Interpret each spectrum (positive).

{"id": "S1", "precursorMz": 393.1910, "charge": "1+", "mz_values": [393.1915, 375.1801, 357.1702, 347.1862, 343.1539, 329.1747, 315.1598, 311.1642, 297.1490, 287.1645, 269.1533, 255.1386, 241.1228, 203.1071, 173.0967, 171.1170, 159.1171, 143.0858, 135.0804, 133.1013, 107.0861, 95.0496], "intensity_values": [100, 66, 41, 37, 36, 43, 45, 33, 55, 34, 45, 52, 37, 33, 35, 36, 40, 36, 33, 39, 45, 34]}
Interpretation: Likely formula C21H28O7 ([M+H]+, ion C21H29O7+). RT 443 s.
Assigned peaks: 393.1915 = C21H29O7+ precursor; 375.1801 = C21H27O6+; 357.1702 = C21H25O5+; 347.1862 = C20H27O5+; 343.1539 = C20H23O5+; 329.1747 = C20H25O4+; 315.1598 = C19H23O4+; 311.1642 = C20H23O3+; 297.1490 = C19H21O3+; 287.1645 = C18H23O3+; 269.1533 = C18H21O2+; 255.1386 = C17H19O2+; 241.1228 = C16H17O2+; 203.1071 = C13H15O2+; 173.0967 = C12H13O+; 171.1170 = C13H15+; 159.1171 = C12H15+; 143.0858 = C11H11+; 135.0804 = C9H11O+; 107.0861 = C8H11+; 95.0496 = C6H7O+

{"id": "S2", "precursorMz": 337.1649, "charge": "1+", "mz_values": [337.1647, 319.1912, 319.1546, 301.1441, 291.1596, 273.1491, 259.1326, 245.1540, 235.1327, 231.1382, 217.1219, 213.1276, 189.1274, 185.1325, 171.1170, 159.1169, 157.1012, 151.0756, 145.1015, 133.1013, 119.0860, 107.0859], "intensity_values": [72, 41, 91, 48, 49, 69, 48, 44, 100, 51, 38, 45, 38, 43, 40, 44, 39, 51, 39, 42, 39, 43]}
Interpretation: The ion is C18H25O6+. RT 444 s.
Assigned peaks: 337.1647 = C18H25O6+ precursor; 319.1546 = C18H23O5+; 301.1441 = C18H21O4+; 291.1596 = C17H23O4+; 273.1491 = C17H21O3+; 259.1326 = C16H19O3+; 245.1540 = C16H21O2+; 235.1327 = C14H19O3+; 231.1382 = C15H19O2+; 217.1219 = C14H17O2+; 213.1276 = C15H17O+; 189.1274 = C13H17O+; 185.1325 = C14H17+; 171.1170 = C13H15+; 159.1169 = C12H15+; 151.0756 = C9H11O2+; 119.0860 = C9H11+; 107.0859 = C8H11+

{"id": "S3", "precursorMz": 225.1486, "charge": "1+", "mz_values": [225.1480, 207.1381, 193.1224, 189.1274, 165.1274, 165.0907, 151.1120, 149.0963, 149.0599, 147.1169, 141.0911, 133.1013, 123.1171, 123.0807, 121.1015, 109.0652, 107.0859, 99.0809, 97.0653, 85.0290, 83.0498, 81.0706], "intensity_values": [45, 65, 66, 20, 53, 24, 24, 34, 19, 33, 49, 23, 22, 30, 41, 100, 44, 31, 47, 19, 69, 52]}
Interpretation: Likely formula C13H20O3 ([M+H]+, ion C13H21O3+). RT 445 s.
Assigned peaks: 225.1480 = C13H21O3+ precursor; 207.1381 = C13H19O2+; 193.1224 = C12H17O2+; 189.1274 = C13H17O+; 165.1274 = C11H17O+; 165.0907 = C10H13O2+; 151.1120 = C10H15O+; 149.0963 = C10H13O+; 147.1169 = C11H15+; 141.0911 = C8H13O2+; 123.1171 = C9H15+; 123.0807 = C8H11O+; 121.1015 = C9H13+; 109.0652 = C7H9O+; 107.0859 = C8H11+; 99.0809 = C6H11O+; 97.0653 = C6H9O+; 85.0290 = C4H5O2+; 83.0498 = C5H7O+; 81.0706 = C6H9+

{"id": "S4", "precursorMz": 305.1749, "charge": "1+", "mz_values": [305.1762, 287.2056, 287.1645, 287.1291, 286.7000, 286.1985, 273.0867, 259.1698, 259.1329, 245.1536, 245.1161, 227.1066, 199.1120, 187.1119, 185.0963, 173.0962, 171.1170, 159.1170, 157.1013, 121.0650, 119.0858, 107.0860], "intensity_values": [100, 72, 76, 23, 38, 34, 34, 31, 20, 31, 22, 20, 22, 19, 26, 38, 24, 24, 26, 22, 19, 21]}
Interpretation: The ion is C18H25O4+. RT 446 s.
Assigned peaks: 305.1762 = C18H25O4+ precursor; 287.1645 = C18H23O3+; 259.1698 = C17H23O2+; 259.1329 = C16H19O3+; 245.1536 = C16H21O2+; 227.1066 = C15H15O2+; 199.1120 = C14H15O+; 187.1119 = C13H15O+; 185.0963 = C13H13O+; 173.0962 = C12H13O+; 171.1170 = C13H15+; 159.1170 = C12H15+; 121.0650 = C8H9O+; 119.0858 = C9H11+; 107.0860 = C8H11+

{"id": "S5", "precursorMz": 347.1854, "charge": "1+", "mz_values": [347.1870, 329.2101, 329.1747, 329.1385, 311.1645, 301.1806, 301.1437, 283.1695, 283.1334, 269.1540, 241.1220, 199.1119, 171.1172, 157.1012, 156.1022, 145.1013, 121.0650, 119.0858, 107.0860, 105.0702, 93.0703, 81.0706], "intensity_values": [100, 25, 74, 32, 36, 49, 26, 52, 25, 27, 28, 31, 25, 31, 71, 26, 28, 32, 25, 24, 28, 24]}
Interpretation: The ion is C20H27O5+. RT 448 s.
Assigned peaks: 347.1870 = C20H27O5+ precursor; 329.1747 = C20H25O4+; 311.1645 = C20H23O3+; 301.1806 = C19H25O3+; 301.1437 = C18H21O4+; 283.1695 = C19H23O2+; 283.1334 = C18H19O3+; 269.1540 = C18H21O2+; 241.1220 = C16H17O2+; 199.1119 = C14H15O+; 171.1172 = C13H15+; 121.0650 = C8H9O+; 119.0858 = C9H11+; 107.0860 = C8H11+; 105.0702 = C8H9+; 93.0703 = C7H9+; 81.0706 = C6H9+

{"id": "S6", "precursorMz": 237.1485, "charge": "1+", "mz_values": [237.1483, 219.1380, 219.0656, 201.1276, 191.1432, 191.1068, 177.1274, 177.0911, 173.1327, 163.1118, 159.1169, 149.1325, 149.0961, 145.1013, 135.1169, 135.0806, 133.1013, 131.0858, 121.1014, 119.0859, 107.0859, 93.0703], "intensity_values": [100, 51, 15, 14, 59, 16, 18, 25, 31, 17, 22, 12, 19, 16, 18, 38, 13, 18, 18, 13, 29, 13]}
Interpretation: Likely formula C14H20O3 ([M+H]+, ion C14H21O3+). RT 448 s.
Assigned peaks: 237.1483 = C14H21O3+ precursor; 219.1380 = C14H19O2+; 201.1276 = C14H17O+; 191.1432 = C13H19O+; 191.1068 = C12H15O2+; 177.1274 = C12H17O+; 177.0911 = C11H13O2+; 173.1327 = C13H17+; 163.1118 = C11H15O+; 159.1169 = C12H15+; 149.1325 = C11H17+; 149.0961 = C10H13O+; 135.1169 = C10H15+; 135.0806 = C9H11O+; 131.0858 = C10H11+; 121.1014 = C9H13+; 119.0859 = C9H11+; 107.0859 = C8H11+; 93.0703 = C7H9+

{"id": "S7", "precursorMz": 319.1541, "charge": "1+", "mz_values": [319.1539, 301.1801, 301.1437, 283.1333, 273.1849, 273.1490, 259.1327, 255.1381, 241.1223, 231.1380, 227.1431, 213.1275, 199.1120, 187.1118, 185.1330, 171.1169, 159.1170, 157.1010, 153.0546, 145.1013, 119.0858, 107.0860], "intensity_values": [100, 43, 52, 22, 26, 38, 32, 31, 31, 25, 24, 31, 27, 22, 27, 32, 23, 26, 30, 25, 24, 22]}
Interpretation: The ion is C18H23O5+. RT 450 s.
Assigned peaks: 319.1539 = C18H23O5+ precursor; 301.1437 = C18H21O4+; 283.1333 = C18H19O3+; 273.1490 = C17H21O3+; 259.1327 = C16H19O3+; 255.1381 = C17H19O2+; 241.1223 = C16H17O2+; 231.1380 = C15H19O2+; 227.1431 = C16H19O+; 213.1275 = C15H17O+; 199.1120 = C14H15O+; 187.1118 = C13H15O+; 185.1330 = C14H17+; 171.1169 = C13H15+; 159.1170 = C12H15+; 153.0546 = C8H9O3+; 119.0858 = C9H11+; 107.0860 = C8H11+

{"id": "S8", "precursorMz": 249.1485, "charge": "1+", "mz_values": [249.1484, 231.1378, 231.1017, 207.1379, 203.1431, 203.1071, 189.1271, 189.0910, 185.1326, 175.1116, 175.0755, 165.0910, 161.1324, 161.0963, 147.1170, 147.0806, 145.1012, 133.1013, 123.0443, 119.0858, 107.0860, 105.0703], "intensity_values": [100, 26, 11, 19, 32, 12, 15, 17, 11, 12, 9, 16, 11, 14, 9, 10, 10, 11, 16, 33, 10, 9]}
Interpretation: The ion is C15H21O3+. RT 451 s.
Assigned peaks: 249.1484 = C15H21O3+ precursor; 231.1378 = C15H19O2+; 207.1379 = C13H19O2+; 203.1431 = C14H19O+; 203.1071 = C13H15O2+; 189.1271 = C13H17O+; 189.0910 = C12H13O2+; 185.1326 = C14H17+; 175.1116 = C12H15O+; 175.0755 = C11H11O2+; 165.0910 = C10H13O2+; 161.1324 = C12H17+; 161.0963 = C11H13O+; 147.1170 = C11H15+; 147.0806 = C10H11O+; 123.0443 = C7H7O2+; 119.0858 = C9H11+; 107.0860 = C8H11+; 105.0703 = C8H9+

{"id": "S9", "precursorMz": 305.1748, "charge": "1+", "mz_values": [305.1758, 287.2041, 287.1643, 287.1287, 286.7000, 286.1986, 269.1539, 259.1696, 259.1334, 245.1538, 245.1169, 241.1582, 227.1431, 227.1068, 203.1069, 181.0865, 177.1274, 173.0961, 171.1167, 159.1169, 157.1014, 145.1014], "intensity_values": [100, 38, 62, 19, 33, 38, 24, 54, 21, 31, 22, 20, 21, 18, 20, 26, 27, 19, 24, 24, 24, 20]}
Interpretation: The ion is C18H25O4+. RT 454 s.
Assigned peaks: 305.1758 = C18H25O4+ precursor; 287.1643 = C18H23O3+; 269.1539 = C18H21O2+; 259.1696 = C17H23O2+; 259.1334 = C16H19O3+; 245.1538 = C16H21O2+; 245.1169 = C15H17O3+; 241.1582 = C17H21O+; 227.1431 = C16H19O+; 227.1068 = C15H15O2+; 203.1069 = C13H15O2+; 181.0865 = C10H13O3+; 177.1274 = C12H17O+; 173.0961 = C12H13O+; 171.1167 = C13H15+; 159.1169 = C12H15+

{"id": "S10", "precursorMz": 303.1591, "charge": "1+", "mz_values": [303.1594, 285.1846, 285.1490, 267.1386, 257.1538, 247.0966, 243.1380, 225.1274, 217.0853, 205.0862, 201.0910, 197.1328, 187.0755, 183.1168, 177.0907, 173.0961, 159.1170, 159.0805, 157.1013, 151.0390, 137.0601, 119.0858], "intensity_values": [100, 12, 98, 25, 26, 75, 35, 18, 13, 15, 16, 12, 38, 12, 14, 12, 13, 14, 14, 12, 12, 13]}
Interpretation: The ion is C18H23O4+. RT 455 s.
Assigned peaks: 303.1594 = C18H23O4+ precursor; 285.1490 = C18H21O3+; 267.1386 = C18H19O2+; 257.1538 = C17H21O2+; 247.0966 = C14H15O4+; 243.1380 = C16H19O2+; 225.1274 = C16H17O+; 217.0853 = C13H13O3+; 205.0862 = C12H13O3+; 201.0910 = C13H13O2+; 197.1328 = C15H17+; 187.0755 = C12H11O2+; 183.1168 = C14H15+; 177.0907 = C11H13O2+; 173.0961 = C12H13O+; 159.1170 = C12H15+; 159.0805 = C11H11O+; 151.0390 = C8H7O3+; 137.0601 = C8H9O2+; 119.0858 = C9H11+

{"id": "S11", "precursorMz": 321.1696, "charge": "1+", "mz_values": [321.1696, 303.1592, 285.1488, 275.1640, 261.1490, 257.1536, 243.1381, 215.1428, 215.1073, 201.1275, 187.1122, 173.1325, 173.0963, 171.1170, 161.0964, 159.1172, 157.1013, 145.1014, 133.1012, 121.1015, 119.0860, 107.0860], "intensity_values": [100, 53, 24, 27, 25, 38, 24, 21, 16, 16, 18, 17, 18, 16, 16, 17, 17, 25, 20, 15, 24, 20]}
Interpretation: Likely formula C18H24O5 ([M+H]+, ion C18H25O5+). RT 456 s.
Assigned peaks: 321.1696 = C18H25O5+ precursor; 303.1592 = C18H23O4+; 285.1488 = C18H21O3+; 275.1640 = C17H23O3+; 261.1490 = C16H21O3+; 257.1536 = C17H21O2+; 243.1381 = C16H19O2+; 215.1428 = C15H19O+; 215.1073 = C14H15O2+; 201.1275 = C14H17O+; 187.1122 = C13H15O+; 173.1325 = C13H17+; 173.0963 = C12H13O+; 171.1170 = C13H15+; 161.0964 = C11H13O+; 159.1172 = C12H15+; 121.1015 = C9H13+; 119.0860 = C9H11+; 107.0860 = C8H11+

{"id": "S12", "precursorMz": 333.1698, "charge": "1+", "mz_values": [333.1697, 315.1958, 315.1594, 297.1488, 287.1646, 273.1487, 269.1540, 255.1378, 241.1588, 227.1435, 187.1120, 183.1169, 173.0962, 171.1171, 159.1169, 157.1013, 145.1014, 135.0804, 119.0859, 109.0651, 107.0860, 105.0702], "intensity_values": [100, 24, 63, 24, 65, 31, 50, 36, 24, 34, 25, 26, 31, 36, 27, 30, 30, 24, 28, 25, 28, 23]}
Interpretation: The ion is C19H25O5+. RT 458 s.
Assigned peaks: 333.1697 = C19H25O5+ precursor; 315.1594 = C19H23O4+; 297.1488 = C19H21O3+; 287.1646 = C18H23O3+; 273.1487 = C17H21O3+; 269.1540 = C18H21O2+; 255.1378 = C17H19O2+; 241.1588 = C17H21O+; 227.1435 = C16H19O+; 187.1120 = C13H15O+; 183.1169 = C14H15+; 173.0962 = C12H13O+; 171.1171 = C13H15+; 159.1169 = C12H15+; 135.0804 = C9H11O+; 119.0859 = C9H11+; 109.0651 = C7H9O+; 107.0860 = C8H11+; 105.0702 = C8H9+

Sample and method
Source given for the study: environmental samples
Instrument: Q Exactive
Preparation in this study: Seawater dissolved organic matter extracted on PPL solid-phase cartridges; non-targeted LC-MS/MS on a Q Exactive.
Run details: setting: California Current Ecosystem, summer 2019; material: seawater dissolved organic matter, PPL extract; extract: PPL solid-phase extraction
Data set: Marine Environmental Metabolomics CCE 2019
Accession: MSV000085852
